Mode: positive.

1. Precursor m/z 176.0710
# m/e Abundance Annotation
87.045 23
106.992 25
118.066 21
125.003 102
130.065 999 C9H8N+ loss of CH2O2
131.069 41
148.018 13
148.076 28
158.003 24
158.060 22
171.092 26
176.071 229 precursor
Result: Likely formula C10H9NO2 ([M+H]+, ion C10H10NO2+). Confidence 0.97. It comes off at 8.4 min.
Structure candidates for C10H9NO2 [M+H]+, most likely first: Indole-3-acetic acid, O=C(O)Cc1c[nH]c2ccccc12: 0.24; none of these: 0.76

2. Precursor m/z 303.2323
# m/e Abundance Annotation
55.055 46 C4H7+
81.071 43 C6H9+
105.070 99 C8H9+
119.086 48 C9H11+
120.081 161
121.065 50 C8H9O+
121.101 44 C9H13+
122.027 39
123.117 45 C9H15+
133.101 58 C10H13+
138.019 40
145.101 420 C11H13+
147.117 57 C11H15+
166.086 116
175.149 209 C13H19+
187.148 999 C14H19+
188.152 45
205.158 123 C14H21O+ loss of C6H10O
255.211 106 C19H27+ loss of CH4O2
257.092 50
261.159 110
273.220 47 C19H29O+ loss of CH2O
284.092 47
285.096 52
285.222 119 C20H29O+ loss of H2O
286.103 40
286.200 191
303.234 183 precursor
Result: The ion is best explained as C20H31O2+. It comes off at 8.4 min.

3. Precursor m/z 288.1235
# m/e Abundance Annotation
69.071 104 C5H9+
74.061 11
186.055 13
198.128 39
200.107 244 C13H14NO+ loss of C3H4O3
200.143 31
202.050 196 C11H8NO3+ loss of C5H10O
213.102 16
214.123 420 C14H16NO+ loss of C2H2O3
215.126 42
224.106 370 C15H14NO+ loss of CH2O2 + H2O
225.111 37
226.123 53 C15H16NO+ loss of CH2O3
242.119 720 C15H16NO2+ loss of CH2O2
243.122 65
243.149 221
247.107 83
248.187 14
256.134 14
270.112 999 C16H16NO3+ loss of H2O
271.116 124
271.144 16
Result: Likely formula C16H17NO4 ([M+H]+, ion C16H18NO4+). Confidence 0.97. It comes off at 8.4 min.

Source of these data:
The study covers: Maribacter ulvicola strain DSM 15366, Algoriphagus sp. PR1, Zobellia uliginosa, Labrenzia sp. 011
Sample metadata: medium: marine broth; extract: SPE with methanol steps (20, 50, 100%)
Data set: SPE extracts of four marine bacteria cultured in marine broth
